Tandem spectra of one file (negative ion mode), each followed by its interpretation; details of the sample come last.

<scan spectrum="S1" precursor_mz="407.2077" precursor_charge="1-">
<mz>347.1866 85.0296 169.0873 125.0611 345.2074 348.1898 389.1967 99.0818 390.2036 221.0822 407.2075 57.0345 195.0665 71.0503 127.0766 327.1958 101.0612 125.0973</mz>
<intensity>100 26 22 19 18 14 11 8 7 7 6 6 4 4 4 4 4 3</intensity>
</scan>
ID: Ion formula C22H31O7-; adduct and structure open. Collision energy 27.5.
Assigned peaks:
57.0345 C3H5O-
71.0503 C4H7O-
85.0296 C4H5O2-
99.0818 C6H11O-
125.0611 C7H9O2-
127.0766 C7H11O2-
169.0873 C9H13O3-
195.0665 C10H11O4-
221.0822 C12H13O4- (loss of C10H18O3)
345.2074 C21H29O4- (loss of CH2O3)
347.1866 C20H27O5- (loss of C2H4O2)
389.1967 C22H29O6- (loss of H2O)
407.2075 C22H31O7- precursor

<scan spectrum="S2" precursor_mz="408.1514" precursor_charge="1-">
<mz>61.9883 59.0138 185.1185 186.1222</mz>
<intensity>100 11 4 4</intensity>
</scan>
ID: The ion is best explained as C16H26NO11-. Collision energy 27.5.
Assigned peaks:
59.0138 C2H3O2-
185.1185 C10H17O3-

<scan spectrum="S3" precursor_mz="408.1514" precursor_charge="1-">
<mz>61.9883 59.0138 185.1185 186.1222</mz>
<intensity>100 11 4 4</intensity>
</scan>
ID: Precursor ion composition C16H26NO11-; no structure assigned. Collision energy 27.5.
Assigned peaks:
59.0138 C2H3O2-
185.1185 C10H17O3-

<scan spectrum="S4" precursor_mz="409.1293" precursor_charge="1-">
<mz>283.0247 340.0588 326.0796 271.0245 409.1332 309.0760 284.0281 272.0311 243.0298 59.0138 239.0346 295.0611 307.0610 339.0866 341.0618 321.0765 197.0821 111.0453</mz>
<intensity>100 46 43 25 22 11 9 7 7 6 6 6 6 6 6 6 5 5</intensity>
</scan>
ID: C23H21O7-; most likely C23H22O7 as [M-H]-. No structure assigned. Collision energy 27.5.
Assigned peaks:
59.0138 C2H3O2-
111.0453 C6H7O2-
197.0821 C10H13O4-
243.0298 C13H7O5- (loss of C10H14O2)
295.0611 C17H11O5- (loss of C6H10O2)
307.0610 C18H11O5- (loss of C5H10O2)
309.0760 C18H13O5- (loss of C5H8O2)
321.0765 C19H13O5- (loss of C4H8O2)
326.0796 C18H14O6-•
339.0866 C19H15O6- (loss of C4H6O)
340.0588 C18H12O7-•
409.1332 C23H21O7- precursor

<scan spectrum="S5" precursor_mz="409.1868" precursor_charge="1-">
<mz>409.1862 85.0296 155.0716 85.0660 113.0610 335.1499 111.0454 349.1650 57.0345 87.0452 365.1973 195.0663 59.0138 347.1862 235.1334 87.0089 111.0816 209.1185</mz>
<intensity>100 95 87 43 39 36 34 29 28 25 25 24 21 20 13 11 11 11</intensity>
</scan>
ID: Ion formula C21H29O8-; adduct and structure open. Collision energy 27.5.
Assigned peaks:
57.0345 C3H5O-
59.0138 C2H3O2-
85.0296 C4H5O2-
85.0660 C5H9O-
87.0089 C3H3O3-
87.0452 C4H7O2-
111.0454 C6H7O2-
111.0816 C7H11O-
113.0610 C6H9O2-
155.0716 C8H11O3-
195.0663 C10H11O4-
209.1185 C12H17O3-
235.1334 C14H19O3- (loss of C7H10O5)
335.1499 C18H23O6- (loss of C3H6O2)
347.1862 C20H27O5- (loss of CH2O3)
349.1650 C19H25O6- (loss of C2H4O2)
365.1973 C20H29O6- (loss of CO2)
409.1862 C21H29O8- precursor

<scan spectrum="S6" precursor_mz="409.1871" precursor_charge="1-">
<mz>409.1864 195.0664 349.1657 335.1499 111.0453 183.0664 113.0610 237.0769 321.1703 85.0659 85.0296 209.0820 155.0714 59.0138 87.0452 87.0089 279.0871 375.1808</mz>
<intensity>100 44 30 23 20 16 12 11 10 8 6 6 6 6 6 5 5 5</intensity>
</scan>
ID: Ion formula C21H29O8-; adduct and structure open. Collision energy 27.5.
Assigned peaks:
59.0138 C2H3O2-
85.0296 C4H5O2-
85.0659 C5H9O-
87.0089 C3H3O3-
87.0452 C4H7O2-
111.0453 C6H7O2-
113.0610 C6H9O2-
155.0714 C8H11O3-
183.0664 C9H11O4-
195.0664 C10H11O4-
209.0820 C11H13O4-
237.0769 C12H13O5- (loss of C9H16O3)
279.0871 C14H15O6- (loss of C7H14O2)
321.1703 C18H25O5- (loss of C3H4O3)
335.1499 C18H23O6- (loss of C3H6O2)
349.1657 C19H25O6- (loss of C2H4O2)
409.1864 C21H29O8- precursor

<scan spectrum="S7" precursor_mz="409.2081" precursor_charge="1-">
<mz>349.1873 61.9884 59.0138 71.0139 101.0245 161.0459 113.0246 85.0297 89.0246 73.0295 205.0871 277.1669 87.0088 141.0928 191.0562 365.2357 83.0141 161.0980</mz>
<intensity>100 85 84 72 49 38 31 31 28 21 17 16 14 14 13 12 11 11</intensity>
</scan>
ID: Ion formula C18H33O10-; adduct and structure open. Collision energy 27.5.
Assigned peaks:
59.0138 C2H3O2-
71.0139 C3H3O2-
73.0295 C3H5O2-
83.0141 C4H3O2-
85.0297 C4H5O2-
87.0088 C3H3O3-
89.0246 C3H5O3-
101.0245 C4H5O3-
113.0246 C5H5O3-
141.0928 C8H13O2-
161.0459 C6H9O5-
161.0980 C11H13O-
191.0562 C7H11O6-
205.0871 C12H13O3-
277.1669 C13H25O6- (loss of C5H8O4)
349.1873 C16H29O8- (loss of C2H4O2)

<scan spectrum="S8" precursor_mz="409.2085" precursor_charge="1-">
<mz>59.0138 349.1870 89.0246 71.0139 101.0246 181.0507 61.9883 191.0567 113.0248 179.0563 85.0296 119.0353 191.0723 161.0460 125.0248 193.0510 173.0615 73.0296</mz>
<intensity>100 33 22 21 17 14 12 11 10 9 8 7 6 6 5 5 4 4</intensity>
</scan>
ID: Ion formula C18H33O10-; adduct and structure open. Collision energy 27.5.
Assigned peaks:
59.0138 C2H3O2-
71.0139 C3H3O2-
85.0296 C4H5O2-
89.0246 C3H5O3-
101.0246 C4H5O3-
113.0248 C5H5O3-
119.0353 C4H7O4-
125.0248 C6H5O3-
161.0460 C6H9O5-
173.0615 C11H9O2-
179.0563 C6H11O6-
181.0507 C9H9O4-
191.0567 C7H11O6-
191.0723 C11H11O3-
193.0510 C10H9O4-
349.1870 C16H29O8- (loss of C2H4O2)

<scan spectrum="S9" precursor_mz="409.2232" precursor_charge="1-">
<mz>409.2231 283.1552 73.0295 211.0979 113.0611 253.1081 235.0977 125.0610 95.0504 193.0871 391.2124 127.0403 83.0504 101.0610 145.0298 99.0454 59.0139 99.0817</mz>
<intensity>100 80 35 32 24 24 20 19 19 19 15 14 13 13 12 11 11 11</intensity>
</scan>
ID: Ion formula C22H33O7-; adduct and structure open. Collision energy 27.5.
Assigned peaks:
59.0139 C2H3O2-
73.0295 C3H5O2-
83.0504 C5H7O-
95.0504 C6H7O-
99.0454 C5H7O2-
99.0817 C6H11O-
101.0610 C5H9O2-
113.0611 C6H9O2-
125.0610 C7H9O2-
127.0403 C6H7O3-
145.0298 C9H5O2-
193.0871 C11H13O3-
211.0979 C11H15O4- (loss of C11H18O3)
235.0977 C13H15O4- (loss of C9H18O3)
253.1081 C13H17O5- (loss of C9H16O2)
283.1552 C15H23O5- (loss of C7H10O2)
391.2124 C22H31O6- (loss of H2O)
409.2231 C22H33O7- precursor

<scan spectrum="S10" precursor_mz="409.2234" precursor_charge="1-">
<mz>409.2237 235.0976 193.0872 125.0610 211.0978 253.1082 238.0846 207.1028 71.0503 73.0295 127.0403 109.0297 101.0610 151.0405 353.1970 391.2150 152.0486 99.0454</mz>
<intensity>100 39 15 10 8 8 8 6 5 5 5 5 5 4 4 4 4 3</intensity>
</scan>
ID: Ion formula C22H33O7-; adduct and structure open. Collision energy 27.5.
Assigned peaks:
71.0503 C4H7O-
73.0295 C3H5O2-
99.0454 C5H7O2-
101.0610 C5H9O2-
109.0297 C6H5O2-
125.0610 C7H9O2-
127.0403 C6H7O3-
151.0405 C8H7O3-
193.0872 C11H13O3-
207.1028 C12H15O3-
211.0978 C11H15O4- (loss of C11H18O3)
235.0976 C13H15O4- (loss of C9H18O3)
238.0846 C12H14O5-•
253.1082 C13H17O5- (loss of C9H16O2)
353.1970 C19H29O6- (loss of C3H4O)
409.2237 C22H33O7- precursor

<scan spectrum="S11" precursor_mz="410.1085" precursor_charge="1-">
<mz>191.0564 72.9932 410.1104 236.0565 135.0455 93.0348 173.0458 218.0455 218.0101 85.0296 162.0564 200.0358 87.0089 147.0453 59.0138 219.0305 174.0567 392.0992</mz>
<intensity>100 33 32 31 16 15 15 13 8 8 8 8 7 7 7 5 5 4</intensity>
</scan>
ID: C18H20NO10-; most likely C18H21NO10 as [M-H]-. No structure assigned. Likely class: Organooxygen compounds. Collision energy 27.5.
Assigned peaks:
59.0138 C2H3O2-
72.9932 C2HO3-
85.0296 C4H5O2-
87.0089 C3H3O3-
93.0348 C6H5O-
135.0455 C8H7O2-
147.0453 C9H7O2-
162.0564 C9H8NO2-
173.0458 C7H9O5-
174.0567 C10H8NO2-
191.0564 C7H11O6-
200.0358 C11H6NO3-
218.0455 C11H8NO4- (loss of C7H12O6)
219.0305 C11H7O5- (loss of C7H13NO5)
236.0565 C11H10NO5- (loss of C7H10O5)
392.0992 C18H18NO9- (loss of H2O)
410.1104 C18H20NO10- precursor

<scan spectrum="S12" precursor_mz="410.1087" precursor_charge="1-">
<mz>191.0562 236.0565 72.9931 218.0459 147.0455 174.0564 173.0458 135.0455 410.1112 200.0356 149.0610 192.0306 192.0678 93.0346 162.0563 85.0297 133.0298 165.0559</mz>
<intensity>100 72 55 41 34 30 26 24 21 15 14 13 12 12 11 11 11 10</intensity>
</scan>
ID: Ion formula C18H20NO10-; adduct and structure open. Likely class: Organooxygen compounds. Collision energy 27.5.
Assigned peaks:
72.9931 C2HO3-
85.0297 C4H5O2-
93.0346 C6H5O-
133.0298 C8H5O2-
135.0455 C8H7O2-
147.0455 C9H7O2-
149.0610 C9H9O2-
162.0563 C9H8NO2-
165.0559 C9H9O3-
173.0458 C7H9O5-
174.0564 C10H8NO2-
191.0562 C7H11O6-
192.0306 C9H6NO4-
192.0678 C10H10NO3-
200.0356 C11H6NO3-
218.0459 C11H8NO4- (loss of C7H12O6)
236.0565 C11H10NO5- (loss of C7H10O5)
410.1112 C18H20NO10- precursor

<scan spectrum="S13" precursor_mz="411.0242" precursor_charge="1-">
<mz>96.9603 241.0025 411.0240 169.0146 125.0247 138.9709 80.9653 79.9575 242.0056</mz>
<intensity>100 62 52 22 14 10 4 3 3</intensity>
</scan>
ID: Ion formula C13H15O13S-; adduct and structure open. Collision energy 27.5.
Assigned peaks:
96.9603 HO4S-
125.0247 C6H5O3-
138.9709 C2H3O5S-
169.0146 C7H5O5-
241.0025 C6H9O8S- (loss of C7H6O5)
411.0240 C13H15O13S- precursor

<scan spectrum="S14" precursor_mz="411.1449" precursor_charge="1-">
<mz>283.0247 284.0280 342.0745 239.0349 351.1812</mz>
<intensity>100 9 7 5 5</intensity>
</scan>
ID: Tentative composition C23H23O7-. Likely class: Benzopyrans. Collision energy 27.5.

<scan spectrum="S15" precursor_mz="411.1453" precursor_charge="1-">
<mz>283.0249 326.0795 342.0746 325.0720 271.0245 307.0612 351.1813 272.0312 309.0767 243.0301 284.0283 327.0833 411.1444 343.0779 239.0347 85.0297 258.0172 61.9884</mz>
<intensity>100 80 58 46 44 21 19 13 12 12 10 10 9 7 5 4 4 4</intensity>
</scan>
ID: C23H23O7-; most likely C23H24O7 as [M-H]-. No structure assigned. Collision energy 27.5.
Assigned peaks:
85.0297 C4H5O2-
243.0301 C13H7O5- (loss of C10H16O2)
307.0612 C18H11O5- (loss of C5H12O2)
309.0767 C18H13O5- (loss of C5H10O2)
325.0720 C18H13O6- (loss of C5H10O)
326.0795 C18H14O6-•
342.0746 C18H14O7-•
411.1444 C23H23O7- precursor

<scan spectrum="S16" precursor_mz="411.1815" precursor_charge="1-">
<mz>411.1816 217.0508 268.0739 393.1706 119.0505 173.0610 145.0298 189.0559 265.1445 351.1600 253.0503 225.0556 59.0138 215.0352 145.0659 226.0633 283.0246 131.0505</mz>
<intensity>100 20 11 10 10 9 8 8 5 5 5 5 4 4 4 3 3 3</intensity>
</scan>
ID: Ion formula C24H27O6-; adduct and structure open. Collision energy 27.5.
Assigned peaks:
59.0138 C2H3O2-
119.0505 C8H7O-
131.0505 C9H7O-
145.0298 C9H5O2-
145.0659 C10H9O-
173.0610 C11H9O2-
189.0559 C11H9O3-
215.0352 C12H7O4- (loss of C12H20O2)
217.0508 C12H9O4- (loss of C12H18O2)
225.0556 C14H9O3- (loss of C10H18O3)
226.0633 C14H10O3-•
253.0503 C15H9O4- (loss of C9H18O2)
265.1445 C15H21O4- (loss of C9H6O2)
268.0739 C16H12O4-•
351.1600 C22H23O4- (loss of C2H4O2)
393.1706 C24H25O5- (loss of H2O)
411.1816 C24H27O6- precursor

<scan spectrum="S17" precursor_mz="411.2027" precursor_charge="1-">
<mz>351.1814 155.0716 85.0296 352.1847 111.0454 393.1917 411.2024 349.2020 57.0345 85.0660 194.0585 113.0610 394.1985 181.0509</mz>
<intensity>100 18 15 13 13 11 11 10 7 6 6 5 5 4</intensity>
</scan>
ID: Ion formula C21H31O8-; adduct and structure open. Collision energy 27.5.
Assigned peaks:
57.0345 C3H5O-
85.0296 C4H5O2-
85.0660 C5H9O-
111.0454 C6H7O2-
113.0610 C6H9O2-
155.0716 C8H11O3-
181.0509 C9H9O4-
349.2020 C20H29O5- (loss of CH2O3)
351.1814 C19H27O6- (loss of C2H4O2)
393.1917 C21H29O7- (loss of H2O)
411.2024 C21H31O8- precursor

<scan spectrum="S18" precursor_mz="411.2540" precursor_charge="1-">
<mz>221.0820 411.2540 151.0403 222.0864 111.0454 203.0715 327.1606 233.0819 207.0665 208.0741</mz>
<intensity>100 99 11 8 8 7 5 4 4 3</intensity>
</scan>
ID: Tentative composition C26H35O4-. Collision energy 27.5.
Assigned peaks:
111.0454 C6H7O2-
151.0403 C8H7O3-
203.0715 C12H11O3-
221.0820 C12H13O4- (loss of C14H22)
327.1606 C20H23O4- (loss of C6H12)
411.2540 C26H35O4- precursor

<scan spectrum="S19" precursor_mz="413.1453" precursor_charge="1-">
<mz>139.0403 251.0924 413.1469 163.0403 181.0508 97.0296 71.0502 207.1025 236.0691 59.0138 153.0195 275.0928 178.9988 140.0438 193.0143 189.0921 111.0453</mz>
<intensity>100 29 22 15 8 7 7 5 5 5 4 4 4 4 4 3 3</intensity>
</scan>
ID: C19H25O10-; most likely C19H26O10 as [M-H]-. No structure assigned. Collision energy 27.5.
Assigned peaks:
59.0138 C2H3O2-
71.0502 C4H7O-
97.0296 C5H5O2-
139.0403 C7H7O3-
153.0195 C7H5O4-
163.0403 C9H7O3-
181.0508 C9H9O4-
207.1025 C12H15O3-
251.0924 C13H15O5- (loss of C6H10O5)
275.0928 C15H15O5- (loss of C4H10O5)
413.1469 C19H25O10- precursor

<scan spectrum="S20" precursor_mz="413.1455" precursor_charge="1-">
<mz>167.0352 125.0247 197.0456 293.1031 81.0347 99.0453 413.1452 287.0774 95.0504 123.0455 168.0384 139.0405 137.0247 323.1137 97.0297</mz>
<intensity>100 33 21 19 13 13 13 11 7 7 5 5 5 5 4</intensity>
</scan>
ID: C19H25O10-; most likely C19H26O10 as [M-H]-. No structure assigned. Collision energy 27.5.
Assigned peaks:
81.0347 C5H5O-
95.0504 C6H7O-
99.0453 C5H7O2-
123.0455 C7H7O2-
125.0247 C6H5O3-
137.0247 C7H5O3-
139.0405 C7H7O3-
167.0352 C8H7O4-
197.0456 C9H9O5-
287.0774 C12H15O8- (loss of C7H10O2)
293.1031 C15H17O6- (loss of C4H8O4)
323.1137 C16H19O7- (loss of C3H6O3)
413.1452 C19H25O10- precursor

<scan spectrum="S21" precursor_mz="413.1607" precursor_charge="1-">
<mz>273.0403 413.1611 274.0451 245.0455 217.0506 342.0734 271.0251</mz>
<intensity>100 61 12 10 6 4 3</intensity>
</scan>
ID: Tentative composition C23H25O7-. Collision energy 27.5.
Assigned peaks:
217.0506 C12H9O4- (loss of C11H16O3)
245.0455 C13H9O5- (loss of C10H16O2)
273.0403 C14H9O6- (loss of C9H16O)
413.1611 C23H25O7- precursor

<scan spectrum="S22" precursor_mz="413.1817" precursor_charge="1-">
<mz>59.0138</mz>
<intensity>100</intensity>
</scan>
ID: Ion formula C20H29O9-; adduct and structure open. Collision energy 27.5.
Assigned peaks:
59.0138 C2H3O2-

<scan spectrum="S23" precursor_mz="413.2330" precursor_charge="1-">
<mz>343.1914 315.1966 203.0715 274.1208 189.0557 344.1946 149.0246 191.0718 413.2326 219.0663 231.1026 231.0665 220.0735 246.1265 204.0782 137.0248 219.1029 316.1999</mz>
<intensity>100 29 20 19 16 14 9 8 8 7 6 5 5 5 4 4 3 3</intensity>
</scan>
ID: C25H33O5-; most likely C25H34O5 as [M-H]-. No structure assigned. Collision energy 27.5.
Assigned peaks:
149.0246 C8H5O3-
189.0557 C11H9O3-
191.0718 C11H11O3-
203.0715 C12H11O3-
219.0663 C12H11O4- (loss of C13H22O)
231.0665 C13H11O4- (loss of C12H22O)
231.1026 C14H15O3- (loss of C11H18O2)
274.1208 C16H18O4-•
315.1966 C20H27O3- (loss of C5H6O2)
343.1914 C21H27O4- (loss of C4H6O)
413.2326 C25H33O5- precursor
Structure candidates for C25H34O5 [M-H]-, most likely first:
0.13 CC(C)=CCCC(C)=CCC1=C(O)C(=O)C(OC(=O)C(C)C)=C(CC=C(C)C)C1=O (in silico)
0.87 something else

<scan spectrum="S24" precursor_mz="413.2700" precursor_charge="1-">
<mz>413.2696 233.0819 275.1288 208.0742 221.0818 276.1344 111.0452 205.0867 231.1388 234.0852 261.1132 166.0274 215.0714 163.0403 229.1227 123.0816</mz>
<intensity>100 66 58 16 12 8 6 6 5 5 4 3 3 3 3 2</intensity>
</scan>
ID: C26H37O4-; most likely C26H38O4 as [M-H]-. No structure assigned. Collision energy 27.5.
Assigned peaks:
111.0452 C6H7O2-
163.0403 C9H7O3-
205.0867 C12H13O3-
208.0742 C11H12O4-•
215.0714 C13H11O3- (loss of C13H26O)
221.0818 C12H13O4- (loss of C14H24)
231.1388 C15H19O2- (loss of C11H18O2)
233.0819 C13H13O4- (loss of C13H24)
261.1132 C15H17O4- (loss of C11H20)
275.1288 C16H19O4- (loss of C10H18)
413.2696 C26H37O4- precursor
Structure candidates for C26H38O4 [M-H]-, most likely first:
0.07 CC(C)=CCC1CC2(CC=C(C)C)C(=O)C(C)(C(=O)C(C(=O)C(C)C)=C2O)C1(C)C
0.06 CC(C)=CCC1CC2(C)C(=O)C(C(=O)C(C)C)=C(O)C(CC=C(C)C)(C2=O)C1(C)C
0.05 CC(C)=CCCC(C)=CCC1(C)C(=O)C(C(=O)C(C)C)=C(O)C(CC=C(C)C)=C1O (in silico)
0.82 something else

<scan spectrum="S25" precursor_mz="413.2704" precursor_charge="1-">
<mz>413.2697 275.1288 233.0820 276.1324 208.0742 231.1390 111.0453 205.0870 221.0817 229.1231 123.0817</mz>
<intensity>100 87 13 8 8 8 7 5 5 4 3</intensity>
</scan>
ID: C26H37O4-; most likely C26H38O4 as [M-H]-. No structure assigned. Collision energy 27.5.
Assigned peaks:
111.0453 C6H7O2-
205.0870 C12H13O3-
221.0817 C12H13O4- (loss of C14H24)
229.1231 C15H17O2- (loss of C11H20O2)
231.1390 C15H19O2- (loss of C11H18O2)
233.0820 C13H13O4- (loss of C13H24)
275.1288 C16H19O4- (loss of C10H18)
413.2697 C26H37O4- precursor
Structure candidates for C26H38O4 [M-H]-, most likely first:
0.07 CC(C)=CCC1CC2(CC=C(C)C)C(=O)C(C)(C(=O)C(C(=O)C(C)C)=C2O)C1(C)C
0.06 CC(C)=CCC1CC2(C)C(=O)C(C(=O)C(C)C)=C(O)C(CC=C(C)C)(C2=O)C1(C)C
0.05 CC(C)=CCCC(C)=CCC1(C)C(=O)C(C(=O)C(C)C)=C(O)C(CC=C(C)C)=C1O (in silico)
0.82 something else

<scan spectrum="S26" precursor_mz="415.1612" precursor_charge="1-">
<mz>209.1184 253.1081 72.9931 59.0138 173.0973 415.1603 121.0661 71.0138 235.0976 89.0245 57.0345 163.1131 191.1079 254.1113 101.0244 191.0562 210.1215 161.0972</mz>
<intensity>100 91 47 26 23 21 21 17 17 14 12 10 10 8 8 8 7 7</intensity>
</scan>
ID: C19H27O10-; most likely C19H28O10 as [M-H]-. No structure assigned. Collision energy 27.5.
Assigned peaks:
57.0345 C3H5O-
59.0138 C2H3O2-
71.0138 C3H3O2-
72.9931 C2HO3-
89.0245 C3H5O3-
101.0244 C4H5O3-
121.0661 C8H9O-
161.0972 C11H13O-
163.1131 C11H15O-
173.0973 C12H13O-
191.0562 C7H11O6-
191.1079 C12H15O2-
209.1184 C12H17O3-
235.0976 C13H15O4- (loss of C6H12O6)
253.1081 C13H17O5- (loss of C6H10O5)
415.1603 C19H27O10- precursor

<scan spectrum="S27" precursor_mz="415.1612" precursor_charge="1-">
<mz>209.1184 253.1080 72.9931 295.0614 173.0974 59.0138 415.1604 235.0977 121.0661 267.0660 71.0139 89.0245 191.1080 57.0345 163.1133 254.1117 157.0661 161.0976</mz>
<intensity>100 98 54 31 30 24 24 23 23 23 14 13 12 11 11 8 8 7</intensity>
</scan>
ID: C19H27O10-; most likely C19H28O10 as [M-H]-. No structure assigned. Collision energy 27.5.
Assigned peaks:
57.0345 C3H5O-
59.0138 C2H3O2-
71.0139 C3H3O2-
72.9931 C2HO3-
89.0245 C3H5O3-
121.0661 C8H9O-
157.0661 C11H9O-
161.0976 C11H13O-
163.1133 C11H15O-
173.0974 C12H13O-
191.1080 C12H15O2-
209.1184 C12H17O3-
235.0977 C13H15O4- (loss of C6H12O6)
253.1080 C13H17O5- (loss of C6H10O5)
267.0660 C16H11O4- (loss of C3H16O6)
415.1604 C19H27O10- precursor

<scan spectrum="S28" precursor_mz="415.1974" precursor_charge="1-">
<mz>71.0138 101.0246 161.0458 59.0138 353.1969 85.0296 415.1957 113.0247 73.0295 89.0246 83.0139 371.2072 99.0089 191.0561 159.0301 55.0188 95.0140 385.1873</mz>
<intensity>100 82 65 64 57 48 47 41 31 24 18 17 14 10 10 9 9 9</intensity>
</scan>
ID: Level 3: related to the [M-H]- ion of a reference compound, CC1(C)C2CC=C(COC3OC(COC4OCC(O)(CO)C4O)C(O)C(O)C3O)C1C2, with -CH2O (-30.0106 Da). (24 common, 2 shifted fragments) Ion C20H31O9-, neutral C20H32O9. The link is tentative. Collision energy 27.5.
Assigned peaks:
55.0188 C3H3O-
59.0138 C2H3O2-
71.0138 C3H3O2-
73.0295 C3H5O2-
83.0139 C4H3O2-
85.0296 C4H5O2-
89.0246 C3H5O3-
95.0140 C5H3O2-
99.0089 C4H3O3-
101.0246 C4H5O3-
113.0247 C5H5O3-
159.0301 C6H7O5-
161.0458 C6H9O5-
191.0561 C7H11O6-
415.1957 C20H31O9- precursor

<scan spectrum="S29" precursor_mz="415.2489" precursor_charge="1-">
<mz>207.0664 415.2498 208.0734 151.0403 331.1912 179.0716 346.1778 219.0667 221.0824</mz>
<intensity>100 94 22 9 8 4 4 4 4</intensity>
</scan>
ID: C25H35O5-; most likely C25H36O5 as [M-H]-. No structure assigned. Likely class: Prenol lipids. Collision energy 27.5.
Assigned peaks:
151.0403 C8H7O3-
179.0716 C10H11O3-
207.0664 C11H11O4-
331.1912 C20H27O4- (loss of C5H8O)
415.2498 C25H35O5- precursor

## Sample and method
Study organism: Hypericum longistylum
MS platform: Q Exactive
Title: Reference metabolome of Hypericum longistylum, several tissues, redundant spectra removed
